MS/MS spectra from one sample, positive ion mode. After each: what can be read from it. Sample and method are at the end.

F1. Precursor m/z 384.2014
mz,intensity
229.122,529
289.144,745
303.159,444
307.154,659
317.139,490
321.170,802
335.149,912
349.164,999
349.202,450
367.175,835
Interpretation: Ion C19H30NO7+, likely [M+NH4]+ of C19H26O7; structure open. RT 7.9 min.
Peak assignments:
- m/z 367.175 C19H27O7+ loss of NH3
- m/z 349.164 C19H25O6+ loss of H2O + NH3
- m/z 335.149 C18H23O6+ loss of CH7NO
- m/z 321.170 C18H25O5+ loss of CH5NO2
- m/z 317.139 C18H21O5+ loss of CH9NO2
- m/z 307.154 C17H23O5+ loss of C2H7NO2
- m/z 303.159 C18H23O4+ loss of CH7NO3
- m/z 289.144 C17H21O4+ loss of C2H9NO3

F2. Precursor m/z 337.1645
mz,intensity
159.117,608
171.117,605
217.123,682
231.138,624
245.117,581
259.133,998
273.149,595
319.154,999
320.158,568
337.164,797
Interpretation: Composition C18H25O6+; not identified further. RT 8.0 min.
Peak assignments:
- m/z 337.164 C18H25O6+ precursor
- m/z 319.154 C18H23O5+ loss of H2O
- m/z 273.149 C17H21O3+ loss of CH2O2 + H2O
- m/z 259.133 C16H19O3+ loss of C2H6O3
- m/z 245.117 C15H17O3+ loss of C3H8O3
- m/z 231.138 C15H19O2+
- m/z 217.123 C14H17O2+
- m/z 171.117 C13H15+
- m/z 159.117 C12H15+

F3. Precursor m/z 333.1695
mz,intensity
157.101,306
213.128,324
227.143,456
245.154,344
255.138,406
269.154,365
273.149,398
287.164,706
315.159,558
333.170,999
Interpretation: Composition C19H25O5+; not identified further. RT 8.0 min.
Peak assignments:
- m/z 333.170 C19H25O5+ precursor
- m/z 315.159 C19H23O4+ loss of H2O
- m/z 287.164 C18H23O3+ loss of CH2O2
- m/z 273.149 C17H21O3+ loss of C2H4O2
- m/z 269.154 C18H21O2+ loss of CH2O2 + H2O
- m/z 255.138 C17H19O2+ loss of C2H6O3
- m/z 245.154 C16H21O2+ loss of C3H4O3
- m/z 213.128 C15H17O+
- m/z 157.101 C12H13+

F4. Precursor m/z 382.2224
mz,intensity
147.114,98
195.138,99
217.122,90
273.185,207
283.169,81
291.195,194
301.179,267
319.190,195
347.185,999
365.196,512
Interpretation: Ion C20H32NO6+, likely [M+NH4]+ of C20H28O6; structure open. RT 8.0 min.
Peak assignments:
- m/z 365.196 C20H29O6+ loss of NH3
- m/z 347.185 C20H27O5+ loss of H2O + NH3
- m/z 291.195 C18H27O3+ loss of C2H5NO3
- m/z 273.185 C18H25O2+
- m/z 217.122 C14H17O2+
- m/z 195.138 C12H19O2+

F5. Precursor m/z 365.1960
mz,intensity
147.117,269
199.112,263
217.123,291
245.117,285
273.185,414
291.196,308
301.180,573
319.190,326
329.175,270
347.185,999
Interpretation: Composition C20H29O6+; not identified further. RT 8.0 min.
Peak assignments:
- m/z 347.185 C20H27O5+ loss of H2O
- m/z 329.175 C20H25O4+ loss of 2 H2O
- m/z 319.190 C19H27O4+ loss of CH2O2
- m/z 301.180 C19H25O3+ loss of CH2O2 + H2O
- m/z 291.196 C18H27O3+ loss of C2H2O3
- m/z 273.185 C18H25O2+ loss of C2H4O4
- m/z 245.117 C15H17O3+
- m/z 217.123 C14H17O2+
- m/z 199.112 C14H15O+
- m/z 147.117 C11H15+

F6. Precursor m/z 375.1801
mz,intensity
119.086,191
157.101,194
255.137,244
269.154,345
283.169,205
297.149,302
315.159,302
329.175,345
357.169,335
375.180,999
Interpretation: Composition C21H27O6+; not identified further. RT 8.1 min.
Peak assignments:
- m/z 375.180 C21H27O6+ precursor
- m/z 357.169 C21H25O5+ loss of H2O
- m/z 329.175 C20H25O4+ loss of CH2O2
- m/z 315.159 C19H23O4+ loss of C2H4O2
- m/z 297.149 C19H21O3+ loss of C2H6O3
- m/z 283.169 C19H23O2+ loss of C2H4O4
- m/z 269.154 C18H21O2+
- m/z 157.101 C12H13+
- m/z 119.086 C9H11+

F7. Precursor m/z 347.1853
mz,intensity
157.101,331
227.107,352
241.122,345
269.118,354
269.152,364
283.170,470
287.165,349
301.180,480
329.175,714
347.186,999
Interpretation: Composition C20H27O5+; not identified further. RT 8.1 min.
Peak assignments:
- m/z 347.186 C20H27O5+ precursor
- m/z 329.175 C20H25O4+ loss of H2O
- m/z 301.180 C19H25O3+ loss of CH2O2
- m/z 287.165 C18H23O3+ loss of C2H4O2
- m/z 283.170 C19H23O2+ loss of CH2O2 + H2O
- m/z 269.118 C17H17O3+ loss of C3H10O2
- m/z 241.122 C16H17O2+
- m/z 227.107 C15H15O2+
- m/z 157.101 C12H13+

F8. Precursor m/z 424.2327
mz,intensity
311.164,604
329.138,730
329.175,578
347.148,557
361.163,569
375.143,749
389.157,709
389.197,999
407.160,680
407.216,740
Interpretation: Ion C22H34NO7+, likely [M+NH4]+ of C22H30O7; structure open. RT 8.1 min.
Peak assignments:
- m/z 389.197 C22H29O6+ loss of H2O + NH3
- m/z 329.175 C20H25O4+ loss of C2H9NO3
- m/z 329.138 C19H21O5+ loss of C3H13NO2
- m/z 311.164 C20H23O3+

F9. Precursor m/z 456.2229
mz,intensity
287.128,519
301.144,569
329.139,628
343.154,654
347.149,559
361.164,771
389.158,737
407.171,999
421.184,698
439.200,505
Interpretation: Composition C22H34NO9+; not identified further. RT 8.1 min.
Peak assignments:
- m/z 407.171 C21H27O8+ loss of CH7NO
- m/z 361.164 C20H25O6+ loss of C2H9NO3
- m/z 347.149 C19H23O6+
- m/z 343.154 C20H23O5+
- m/z 329.139 C19H21O5+

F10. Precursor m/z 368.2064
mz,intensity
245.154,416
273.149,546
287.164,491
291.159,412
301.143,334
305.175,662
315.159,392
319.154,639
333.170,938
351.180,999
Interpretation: Ion C19H30NO6+, likely [M+NH4]+ of C19H26O6; structure open. RT 8.1 min.
Peak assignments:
- m/z 351.180 C19H27O6+ loss of NH3
- m/z 333.170 C19H25O5+ loss of H2O + NH3
- m/z 319.154 C18H23O5+ loss of CH7NO
- m/z 315.159 C19H23O4+ loss of 2 H2O + NH3
- m/z 305.175 C18H25O4+ loss of CH5NO2
- m/z 301.143 C18H21O4+ loss of CH9NO2
- m/z 291.159 C17H23O4+ loss of C2H7NO2
- m/z 287.164 C18H23O3+ loss of CH7NO3
- m/z 273.149 C17H21O3+ loss of C2H9NO3
- m/z 245.154 C16H21O2+

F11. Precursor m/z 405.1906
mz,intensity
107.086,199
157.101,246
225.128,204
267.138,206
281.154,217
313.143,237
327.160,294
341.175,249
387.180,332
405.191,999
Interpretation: Composition C22H29O7+; not identified further. RT 8.1 min.
Peak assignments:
- m/z 405.191 C22H29O7+ precursor
- m/z 387.180 C22H27O6+ loss of H2O
- m/z 341.175 C21H25O4+ loss of CH2O2 + H2O
- m/z 327.160 C20H23O4+ loss of C2H6O3
- m/z 313.143 C19H21O4+ loss of C3H8O3
- m/z 281.154 C19H21O2+
- m/z 267.138 C18H19O2+
- m/z 225.128 C16H17O+
- m/z 157.101 C12H13+
- m/z 107.086 C8H11+

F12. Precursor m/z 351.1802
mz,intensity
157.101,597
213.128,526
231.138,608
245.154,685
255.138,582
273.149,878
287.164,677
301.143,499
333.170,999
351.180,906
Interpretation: Composition C19H27O6+; not identified further. RT 8.2 min.
Peak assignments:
- m/z 351.180 C19H27O6+ precursor
- m/z 333.170 C19H25O5+ loss of H2O
- m/z 301.143 C18H21O4+ loss of CH6O2
- m/z 287.164 C18H23O3+ loss of CH2O2 + H2O
- m/z 273.149 C17H21O3+ loss of C2H6O3
- m/z 255.138 C17H19O2+ loss of C2H8O4
- m/z 245.154 C16H21O2+
- m/z 231.138 C15H19O2+
- m/z 213.128 C15H17O+
- m/z 157.101 C12H13+

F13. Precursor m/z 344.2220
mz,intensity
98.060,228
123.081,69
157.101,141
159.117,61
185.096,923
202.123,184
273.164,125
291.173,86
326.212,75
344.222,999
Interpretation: Composition C21H30NO3+; not identified further. RT 8.2 min.
Peak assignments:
- m/z 344.222 C21H30NO3+ precursor
- m/z 326.212 C21H28NO2+ loss of H2O
- m/z 273.164 C21H21+ loss of H9NO3
- m/z 202.123 C13H16NO+
- m/z 185.096 C13H13O+
- m/z 159.117 C12H15+
- m/z 157.101 C12H13+
- m/z 123.081 C8H11O+
- m/z 98.060 C5H8NO+

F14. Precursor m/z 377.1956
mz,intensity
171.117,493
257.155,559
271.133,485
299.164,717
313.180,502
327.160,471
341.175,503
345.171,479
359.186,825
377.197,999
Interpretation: Composition C21H29O6+; not identified further. RT 8.2 min.
Peak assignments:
- m/z 377.197 C21H29O6+ precursor
- m/z 359.186 C21H27O5+ loss of H2O
- m/z 345.171 C20H25O5+ loss of CH4O
- m/z 341.175 C21H25O4+ loss of 2 H2O
- m/z 327.160 C20H23O4+ loss of CH6O2
- m/z 313.180 C20H25O3+ loss of CH2O2 + H2O
- m/z 299.164 C19H23O3+ loss of C2H6O3
- m/z 271.133 C17H19O3+
- m/z 257.155 C17H21O2+
- m/z 171.117 C13H15+

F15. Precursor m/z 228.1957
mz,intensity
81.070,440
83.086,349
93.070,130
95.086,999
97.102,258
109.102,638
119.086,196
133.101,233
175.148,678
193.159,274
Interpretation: Composition C13H26NO2+; not identified further. Class: Fatty Acyls. RT 8.2 min.
Peak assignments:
- m/z 193.159 C13H21O+ loss of H2O + NH3
- m/z 175.148 C13H19+ loss of 2 H2O + NH3
- m/z 133.101 C10H13+ loss of C3H13NO2
- m/z 119.086 C9H11+
- m/z 109.102 C8H13+
- m/z 97.102 C7H13+
- m/z 95.086 C7H11+
- m/z 93.070 C7H9+
- m/z 83.086 C6H11+
- m/z 81.070 C6H9+

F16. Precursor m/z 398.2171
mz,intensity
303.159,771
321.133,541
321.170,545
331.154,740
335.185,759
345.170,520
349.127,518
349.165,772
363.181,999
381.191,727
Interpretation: Ion C20H32NO7+, likely [M+NH4]+ of C20H28O7; structure open. RT 8.3 min.
Peak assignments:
- m/z 381.191 C20H29O7+ loss of NH3
- m/z 363.181 C20H27O6+ loss of H2O + NH3
- m/z 349.165 C19H25O6+ loss of CH7NO
- m/z 345.170 C20H25O5+ loss of 2 H2O + NH3
- m/z 335.185 C19H27O5+ loss of CH5NO2
- m/z 331.154 C19H23O5+ loss of CH9NO2
- m/z 321.170 C18H25O5+ loss of C2H7NO2
- m/z 303.159 C18H23O4+ loss of C2H9NO3

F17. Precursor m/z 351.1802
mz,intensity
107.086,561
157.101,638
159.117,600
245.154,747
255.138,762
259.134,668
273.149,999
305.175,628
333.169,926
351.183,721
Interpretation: Not annotated. RT 8.3 min.

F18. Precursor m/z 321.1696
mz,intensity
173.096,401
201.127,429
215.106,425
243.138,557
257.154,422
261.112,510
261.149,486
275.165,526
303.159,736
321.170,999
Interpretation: Composition C18H25O5+; not identified further. RT 8.3 min.
Peak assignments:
- m/z 321.170 C18H25O5+ precursor
- m/z 303.159 C18H23O4+ loss of H2O
- m/z 275.165 C17H23O3+ loss of CH2O2
- m/z 261.149 C16H21O3+ loss of C2H4O2
- m/z 261.112 C15H17O4+ loss of C3H8O
- m/z 257.154 C17H21O2+ loss of CH2O2 + H2O
- m/z 243.138 C16H19O2+ loss of C2H6O3
- m/z 215.106 C14H15O2+
- m/z 201.127 C14H17O+
- m/z 173.096 C12H13O+

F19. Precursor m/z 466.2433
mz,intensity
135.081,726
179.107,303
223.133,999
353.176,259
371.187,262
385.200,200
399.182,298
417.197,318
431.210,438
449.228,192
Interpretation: Ion C24H36NO8+, likely [M+NH4]+ of C24H32O8; structure open. RT 8.4 min.
Peak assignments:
- m/z 399.182 C23H27O6+ loss of CH9NO2
- m/z 371.187 C22H27O5+ loss of C2H9NO3
- m/z 353.176 C22H25O4+
- m/z 223.133 C13H19O3+
- m/z 179.107 C11H15O2+
- m/z 135.081 C9H11O+

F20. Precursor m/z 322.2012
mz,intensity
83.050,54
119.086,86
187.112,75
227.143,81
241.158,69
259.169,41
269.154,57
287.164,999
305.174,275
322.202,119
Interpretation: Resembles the [M+NH4]+ spectrum of Psilostachyin B (C=C1C(=O)OC2C1CCC(C)=C1CCC(=O)OC12C, m/z 280.1543); the precursor differs by +C3H6. Ion C18H28NO4+, neutral C18H24O4. The formula is firmer than the structure. RT 8.5 min.
Peak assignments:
- m/z 322.202 C18H28NO4+ precursor
- m/z 287.164 C18H23O3+ loss of H2O + NH3
- m/z 269.154 C18H21O2+ loss of 2 H2O + NH3
- m/z 259.169 C17H23O2+ loss of CH5NO2
- m/z 241.158 C17H21O+ loss of CH7NO3
- m/z 227.143 C16H19O+ loss of C2H9NO3
- m/z 187.112 C13H15O+
- m/z 119.086 C9H11+

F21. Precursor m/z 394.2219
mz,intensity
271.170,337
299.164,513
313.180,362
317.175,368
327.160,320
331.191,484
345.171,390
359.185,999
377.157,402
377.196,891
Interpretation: Ion C21H32NO6+, likely [M+NH4]+ of C21H28O6; structure open. RT 8.5 min.
Peak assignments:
- m/z 377.196 C21H29O6+ loss of NH3
- m/z 359.185 C21H27O5+ loss of H2O + NH3
- m/z 345.171 C20H25O5+ loss of CH7NO
- m/z 331.191 C20H27O4+ loss of CH5NO2
- m/z 327.160 C20H23O4+ loss of CH9NO2
- m/z 317.175 C19H25O4+ loss of C2H7NO2
- m/z 313.180 C20H25O3+ loss of CH7NO3
- m/z 299.164 C19H23O3+ loss of C2H9NO3
- m/z 271.170 C18H23O2+

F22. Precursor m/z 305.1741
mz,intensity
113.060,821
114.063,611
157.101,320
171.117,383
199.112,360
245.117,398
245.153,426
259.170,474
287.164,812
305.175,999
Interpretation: Composition C18H25O4+; not identified further. RT 8.6 min.
Peak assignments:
- m/z 305.175 C18H25O4+ precursor
- m/z 287.164 C18H23O3+ loss of H2O
- m/z 259.170 C17H23O2+ loss of CH2O2
- m/z 245.153 C16H21O2+ loss of C2H4O2
- m/z 245.117 C15H17O3+ loss of C3H8O
- m/z 199.112 C14H15O+
- m/z 171.117 C13H15+
- m/z 157.101 C12H13+
- m/z 113.060 C6H9O2+

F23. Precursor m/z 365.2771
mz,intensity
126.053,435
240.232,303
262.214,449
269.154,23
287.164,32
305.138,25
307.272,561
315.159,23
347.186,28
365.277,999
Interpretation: [M+Na]+ of C19H38N2O3: Lauramidopropyl betaine, CCCCCCCCCCCC(=O)NCCC[N+](C)(C)CC(=O)[O-], or an isomer much like it. RT 8.6 min.
Possible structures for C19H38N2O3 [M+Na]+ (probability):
- Lauramidopropyl betaine, CCCCCCCCCCCC(=O)NCCC[N+](C)(C)CC(=O)[O-] 0.91
- something else 0.09
Peak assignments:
- m/z 365.277 C19H38N2NaO3+ precursor
- m/z 307.272 C17H36N2NaO+ loss of C2H2O2
- m/z 262.214 C15H29NNaO+
- m/z 240.232 C15H30NO+
- m/z 126.053 C4H9NNaO2+

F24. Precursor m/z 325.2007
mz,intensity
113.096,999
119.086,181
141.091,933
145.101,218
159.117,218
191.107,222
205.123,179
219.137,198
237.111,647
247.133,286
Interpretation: Composition C18H29O5+; not identified further. RT 8.6 min.
Peak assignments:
- m/z 247.133 C15H19O3+ loss of C3H10O2
- m/z 205.123 C13H17O2+
- m/z 191.107 C12H15O2+
- m/z 159.117 C12H15+
- m/z 145.101 C11H13+
- m/z 141.091 C8H13O2+
- m/z 119.086 C9H11+
- m/z 113.096 C7H13O+

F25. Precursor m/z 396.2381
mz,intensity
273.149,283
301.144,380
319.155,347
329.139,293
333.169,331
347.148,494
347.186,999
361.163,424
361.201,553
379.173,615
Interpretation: Ion C21H34NO6+, likely [M+NH4]+ of C21H30O6; structure open. RT 8.6 min.
Peak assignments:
- m/z 361.201 C21H29O5+ loss of H2O + NH3
- m/z 347.186 C20H27O5+ loss of CH7NO
- m/z 333.169 C19H25O5+ loss of C2H9NO
- m/z 319.155 C18H23O5+ loss of C3H11NO
- m/z 301.144 C18H21O4+ loss of C3H13NO2

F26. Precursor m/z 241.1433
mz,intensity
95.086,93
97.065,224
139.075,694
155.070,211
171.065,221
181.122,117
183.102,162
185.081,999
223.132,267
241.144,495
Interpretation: Ion C13H21O4+, likely [M+H]+ of C13H20O4; structure open. RT 8.6 min.
Peak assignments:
- m/z 241.144 C13H21O4+ precursor
- m/z 185.081 C9H13O4+ loss of C4H8
- m/z 183.102 C10H15O3+ loss of C3H6O
- m/z 181.122 C11H17O2+ loss of C2H4O2
- m/z 171.065 C8H11O4+ loss of C5H10
- m/z 155.070 C8H11O3+ loss of C5H10O
- m/z 139.075 C8H11O2+
- m/z 97.065 C6H9O+
- m/z 95.086 C7H11+

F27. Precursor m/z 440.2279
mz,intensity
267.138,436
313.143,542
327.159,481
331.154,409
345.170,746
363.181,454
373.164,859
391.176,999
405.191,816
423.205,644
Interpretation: Ion C22H34NO8+, likely [M+NH4]+ of C22H30O8; structure open. RT 8.6 min.
Peak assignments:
- m/z 405.191 C22H29O7+ loss of H2O + NH3
- m/z 391.176 C21H27O7+ loss of CH7NO
- m/z 363.181 C20H27O6+ loss of C2H7NO2
- m/z 345.170 C20H25O5+ loss of C2H9NO3
- m/z 331.154 C19H23O5+
- m/z 327.159 C20H23O4+
- m/z 313.143 C19H21O4+

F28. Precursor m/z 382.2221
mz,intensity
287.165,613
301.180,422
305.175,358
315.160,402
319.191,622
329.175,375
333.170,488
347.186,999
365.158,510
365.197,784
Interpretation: Ion C20H32NO6+, likely [M+NH4]+ of C20H28O6; structure open. RT 8.6 min.
Peak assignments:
- m/z 365.197 C20H29O6+ loss of NH3
- m/z 347.186 C20H27O5+ loss of H2O + NH3
- m/z 333.170 C19H25O5+ loss of CH7NO
- m/z 329.175 C20H25O4+ loss of 2 H2O + NH3
- m/z 319.191 C19H27O4+ loss of CH5NO2
- m/z 315.160 C19H23O4+ loss of CH9NO2
- m/z 305.175 C18H25O4+ loss of C2H7NO2
- m/z 301.180 C19H25O3+ loss of CH7NO3
- m/z 287.165 C18H23O3+ loss of C2H9NO3

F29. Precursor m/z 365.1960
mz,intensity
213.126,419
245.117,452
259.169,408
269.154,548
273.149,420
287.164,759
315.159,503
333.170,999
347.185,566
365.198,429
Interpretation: Composition C20H29O6+; not identified further. RT 8.8 min.
Peak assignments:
- m/z 365.198 C20H29O6+ precursor
- m/z 347.185 C20H27O5+ loss of H2O
- m/z 333.170 C19H25O5+ loss of CH4O
- m/z 315.159 C19H23O4+ loss of CH6O2
- m/z 287.164 C18H23O3+ loss of C2H6O3
- m/z 273.149 C17H21O3+ loss of C3H8O3
- m/z 269.154 C18H21O2+ loss of C2H8O4
- m/z 245.117 C15H17O3+

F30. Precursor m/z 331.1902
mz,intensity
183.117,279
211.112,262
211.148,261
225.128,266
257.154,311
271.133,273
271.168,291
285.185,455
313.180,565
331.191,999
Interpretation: Composition C20H27O4+; not identified further. RT 8.8 min.
Peak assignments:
- m/z 331.191 C20H27O4+ precursor
- m/z 313.180 C20H25O3+ loss of H2O
- m/z 285.185 C19H25O2+ loss of CH2O2
- m/z 271.133 C17H19O3+ loss of C3H8O
- m/z 257.154 C17H21O2+ loss of C3H6O2
- m/z 225.128 C16H17O+
- m/z 211.112 C15H15O+
- m/z 183.117 C14H15+

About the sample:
Source given for the study: environmental samples
MS platform: Q Exactive
Preparation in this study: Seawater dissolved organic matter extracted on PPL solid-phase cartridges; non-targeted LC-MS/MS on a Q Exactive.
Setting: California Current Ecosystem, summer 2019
Extract: PPL solid-phase extraction
Material: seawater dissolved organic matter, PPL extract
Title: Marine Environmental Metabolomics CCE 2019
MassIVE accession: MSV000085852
